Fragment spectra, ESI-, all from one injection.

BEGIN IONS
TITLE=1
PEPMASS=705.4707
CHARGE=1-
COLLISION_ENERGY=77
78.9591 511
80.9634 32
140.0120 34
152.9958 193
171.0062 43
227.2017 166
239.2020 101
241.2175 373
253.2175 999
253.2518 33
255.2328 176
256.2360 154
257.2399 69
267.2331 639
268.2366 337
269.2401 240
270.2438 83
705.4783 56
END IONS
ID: Lipid: PG 31:1 (C37H71O10P, [M-H]-). Only the total of carbons and double bonds is known. It comes off at 64 s.
Peak assignments: 78.9591 O3P- | 152.9958 C3H6O5P- | 171.0062 C3H8O6P- | 227.2017 C14H27O2- | 239.2020 C15H27O2- | 241.2175 C15H29O2- | 253.2175 C16H29O2- | 255.2328 C16H31O2- | 267.2331 C17H31O2- | 705.4783 C37H70O10P- precursor

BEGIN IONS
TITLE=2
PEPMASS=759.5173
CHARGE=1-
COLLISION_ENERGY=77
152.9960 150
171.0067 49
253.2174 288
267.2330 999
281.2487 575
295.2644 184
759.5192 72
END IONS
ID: Lipid: PG 17:1_18:1 (C41H77O10P, [M-H]-). It comes off at 64 s.
Peak assignments: 152.9960 C3H6O5P- | 171.0067 C3H8O6P- | 253.2174 C16H29O2- | 267.2330 C17H31O2- | 281.2487 C18H33O2- | 295.2644 C19H35O2- | 759.5192 C41H76O10P- precursor

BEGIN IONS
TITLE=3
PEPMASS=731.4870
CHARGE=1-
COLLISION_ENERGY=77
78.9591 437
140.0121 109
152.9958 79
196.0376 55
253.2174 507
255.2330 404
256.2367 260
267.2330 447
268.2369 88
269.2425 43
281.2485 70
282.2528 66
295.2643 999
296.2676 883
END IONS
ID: Ion C39H72O10P-, likely [M-H]- of C39H73O10P; structure open. Class: Glycerophospholipids. (p = 0.96). It comes off at 64 s.
Peak assignments: 78.9591 O3P- | 140.0121 C6H4O4-• | 152.9958 C3H6O5P- | 253.2174 C16H29O2- | 255.2330 C16H31O2- | 267.2330 C17H31O2- | 281.2485 C18H33O2- | 295.2643 C19H35O2-

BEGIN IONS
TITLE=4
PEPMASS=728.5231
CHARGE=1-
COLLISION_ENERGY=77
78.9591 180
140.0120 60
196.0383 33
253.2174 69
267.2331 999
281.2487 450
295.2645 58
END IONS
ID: [M-H]- of PE 17:1_18:1, C40H76NO8P (rule-based lipid annotation). Chain lengths come from the fragments; sn-positions and double-bond positions are open. It comes off at 65 s.
Peak assignments: 78.9591 O3P- | 140.0120 C2H7NO4P- | 253.2174 C16H29O2- | 267.2331 C17H31O2- | 281.2487 C18H33O2- | 295.2645 C19H35O2-

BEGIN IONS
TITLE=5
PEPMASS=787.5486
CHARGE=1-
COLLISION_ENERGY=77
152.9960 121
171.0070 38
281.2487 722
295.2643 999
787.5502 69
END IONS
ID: Lipid: PG 18:1_19:1 (C43H81O10P, [M-H]-). It comes off at 64 s.
Peak assignments: 152.9960 C3H6O5P- | 281.2487 C18H33O2- | 295.2643 C19H35O2- | 787.5502 C43H80O10P- precursor

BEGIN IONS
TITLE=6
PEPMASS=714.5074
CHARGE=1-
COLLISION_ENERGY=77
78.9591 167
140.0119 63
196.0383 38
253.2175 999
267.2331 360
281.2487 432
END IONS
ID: Lipid: PE 34:2 (C39H74NO8P, [M-H]-). It comes off at 65 s.
Peak assignments: 78.9591 O3P- | 140.0119 C2H7NO4P- | 253.2175 C16H29O2- | 267.2331 C17H31O2- | 281.2487 C18H33O2-

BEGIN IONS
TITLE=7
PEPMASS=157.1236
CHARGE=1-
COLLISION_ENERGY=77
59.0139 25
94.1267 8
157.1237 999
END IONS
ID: Ion C9H17O2-, likely [M-H]- of C9H18O2; structure open. (p = 0.97). It comes off at 65 s.
Peak assignments: 59.0139 C2H3O2- loss of C7H14 | 157.1237 C9H17O2- precursor

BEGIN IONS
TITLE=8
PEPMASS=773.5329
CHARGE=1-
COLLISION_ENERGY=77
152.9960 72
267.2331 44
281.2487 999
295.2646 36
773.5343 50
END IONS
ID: Fragments are those of a phosphatidylglycerol (or its isomer BMP). Mass fits PG 18:1_18:1, C42H79O10P, as [M-H]-. It comes off at 65 s.
Peak assignments: 152.9960 C3H6O5P- | 267.2331 C17H31O2- | 281.2487 C18H33O2- | 773.5343 C42H78O10P- precursor

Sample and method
Organism or sample type: Escherichia coli
Acquired on: Thermo Orbitrap Exploris 240
Preparation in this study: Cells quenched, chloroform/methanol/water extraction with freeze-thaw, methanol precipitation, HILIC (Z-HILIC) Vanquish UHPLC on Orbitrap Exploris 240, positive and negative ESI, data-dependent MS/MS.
Run details: dose: 4x MIC; material: bacterial cell pellet; time: 4 h; strain: clinical isolate
Project: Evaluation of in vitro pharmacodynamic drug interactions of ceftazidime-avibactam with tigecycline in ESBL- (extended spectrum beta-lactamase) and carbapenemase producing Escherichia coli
